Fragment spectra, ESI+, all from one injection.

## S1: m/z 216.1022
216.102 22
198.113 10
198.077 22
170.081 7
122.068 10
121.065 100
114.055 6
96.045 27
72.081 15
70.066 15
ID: The ion is C13H14NO2+. Eluted at 51 s.
Peaks:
216.102 = precursor
121.065 = C8H9O+
114.055 = C5H8NO2+
96.045 = C5H6NO+
70.066 = C4H8N+

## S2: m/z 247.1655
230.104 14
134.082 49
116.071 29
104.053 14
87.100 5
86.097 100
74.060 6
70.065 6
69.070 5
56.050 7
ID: Likely formula C11H22N2O4 ([M+H]+, ion C11H23N2O4+). Likely class: Carboxylic acids and derivatives. Eluted at 53 s.
Peaks:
134.082 = C5H12NO3+
116.071 = C5H10NO2+
86.097 = C5H12N+
74.060 = C3H8NO+
70.065 = C4H8N+
69.070 = C5H9+
56.050 = C3H6N+

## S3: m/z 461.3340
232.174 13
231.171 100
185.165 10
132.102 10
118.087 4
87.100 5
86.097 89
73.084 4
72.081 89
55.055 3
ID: The ion is C22H45N4O6+. Likely class: Carboxylic acids and derivatives. Eluted at 54 s.
Peaks:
231.171 = C11H23N2O3+
185.165 = C10H21N2O+
132.102 = C6H14NO2+
86.097 = C5H12N+
72.081 = C4H10N+

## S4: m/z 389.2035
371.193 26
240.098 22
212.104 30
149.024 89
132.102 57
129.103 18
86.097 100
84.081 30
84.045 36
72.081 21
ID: Likely formula C16H28N4O7 ([M+H]+, ion C16H29N4O7+). Eluted at 56 s.
Candidates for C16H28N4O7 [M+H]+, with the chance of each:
Glu-Gln-Leu, CC(C)CC(NC(=O)C(CCC(N)=O)NC(=O)C(N)CCC(=O)O)C(=O)O 0.18
Gln-Glu-Leu, CC(C)CC(NC(=O)C(CCC(=O)O)NC(=O)C(N)CCC(N)=O)C(=O)O 0.06
Glu-Gln-Ile, CCC(C)C(NC(=O)C(CCC(N)=O)NC(=O)C(N)CCC(=O)O)C(=O)O 0.04
not listed 0.72
Peaks:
371.193 = C16H27N4O6+
240.098 = C10H14N3O4+
212.104 = C9H14N3O3+
149.024 = C8H5O3+
132.102 = C6H14NO2+
129.103 = C6H13N2O+
86.097 = C5H12N+
84.081 = C5H10N+
84.045 = C4H6NO+
72.081 = C4H10N+

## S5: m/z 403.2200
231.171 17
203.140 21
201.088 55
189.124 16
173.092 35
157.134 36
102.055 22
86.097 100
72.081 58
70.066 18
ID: Likely formula C17H30N4O7 ([M+H]+, ion C17H31N4O7+). Eluted at 56 s.
Peaks:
231.171 = C11H23N2O3+
203.140 = C9H19N2O3+
201.088 = C8H13N2O4+
189.124 = C8H17N2O3+
173.092 = C7H13N2O3+
157.134 = C8H17N2O+
102.055 = C4H8NO2+
86.097 = C5H12N+
72.081 = C4H10N+
70.066 = C4H8N+

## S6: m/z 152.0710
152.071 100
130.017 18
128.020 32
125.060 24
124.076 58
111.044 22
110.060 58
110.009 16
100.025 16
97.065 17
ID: The ion is C8H10NO2+. Eluted at 57 s.
Peaks:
152.071 = precursor
125.060 = C7H9O2+
124.076 = C7H10NO+
111.044 = C6H7O2+
110.060 = C6H8NO+
97.065 = C6H9O+

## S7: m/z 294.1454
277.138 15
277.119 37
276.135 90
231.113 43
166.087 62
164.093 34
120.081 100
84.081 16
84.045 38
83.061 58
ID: The ion is C14H20N3O4+. Likely class: Carboxylic acids and derivatives. Eluted at 58 s.
Peaks:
277.119 = C14H17N2O4+
276.135 = C14H18N3O3+
231.113 = C13H15N2O2+
166.087 = C9H12NO2+
120.081 = C8H10N+
84.081 = C5H10N+
84.045 = C4H6NO+
83.061 = C4H7N2+

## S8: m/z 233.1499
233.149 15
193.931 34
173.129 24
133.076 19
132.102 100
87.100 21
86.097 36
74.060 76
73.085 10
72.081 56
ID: Likely formula C10H20N2O4 ([M+H]+, ion C10H21N2O4+). Likely class: Carboxylic acids and derivatives. Eluted at 59 s.
Candidates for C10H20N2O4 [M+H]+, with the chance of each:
COC(=O)C(NC(=O)C(N)C(C)O)C(C)C (in silico) 0.23
not listed 0.77
Peaks:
233.149 = precursor
173.129 = C8H17N2O2+
133.076 = C8H9N2+
132.102 = C6H14NO2+
86.097 = C5H12N+
74.060 = C3H8NO+
72.081 = C4H10N+

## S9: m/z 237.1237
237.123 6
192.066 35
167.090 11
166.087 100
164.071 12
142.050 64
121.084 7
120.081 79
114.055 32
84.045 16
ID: Formula C12H16N2O3, ion [M+H]+. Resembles Ala-phe (CC(N)C(=O)NC(Cc1ccccc1)C(=O)O) but not peak for peak; possibly an isomer. Class: Organic acids and derivatives > Carboxylic acids and derivatives. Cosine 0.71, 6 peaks. Eluted at 61 s.
Peaks:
237.123 = precursor
166.087 = C9H12NO2+
120.081 = C8H10N+

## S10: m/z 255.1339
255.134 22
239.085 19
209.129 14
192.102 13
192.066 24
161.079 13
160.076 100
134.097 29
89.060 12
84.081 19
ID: Tentative composition C12H19N2O4+. Eluted at 62 s.
Peaks:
255.134 = precursor
209.129 = C11H17N2O2+
192.102 = C11H14NO2+
192.066 = C10H10NO3+
160.076 = C10H10NO+
134.097 = C9H12N+
89.060 = C4H9O2+
84.081 = C5H10N+

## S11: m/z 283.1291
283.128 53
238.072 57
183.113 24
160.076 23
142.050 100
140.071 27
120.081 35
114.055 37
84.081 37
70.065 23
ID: The ion is C13H19N2O5+. Eluted at 62 s.
Peaks:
283.128 = precursor
238.072 = C11H12NO5+
183.113 = C9H15N2O2+
160.076 = C10H10NO+
142.050 = C6H8NO3+
140.071 = C7H10NO2+
120.081 = C8H10N+
114.055 = C5H8NO2+
84.081 = C5H10N+
70.065 = C4H8N+

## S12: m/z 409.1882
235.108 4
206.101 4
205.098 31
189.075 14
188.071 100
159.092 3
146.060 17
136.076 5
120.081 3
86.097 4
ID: The ion is C22H25N4O4+. Likely class: Indoles and derivatives. Eluted at 63 s.
Candidates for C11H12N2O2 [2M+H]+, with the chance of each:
Tryptophan, NC(Cc1c[nH]c2ccccc12)C(=O)O 0.30
not listed 0.70
Peaks:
205.098 = C11H13N2O2+
188.071 = C11H10NO2+
146.060 = C9H8NO+
136.076 = C8H10NO+
86.097 = C5H12N+

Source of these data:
Organism: Homo sapiens
Acquired on: Q Exactive
This injection: method: Q Exactive, C18 reverse phase, positive mode; extract: methanol-water (1:1); treatment: omnivore diet; material form: lyophilized; material: feces
Study: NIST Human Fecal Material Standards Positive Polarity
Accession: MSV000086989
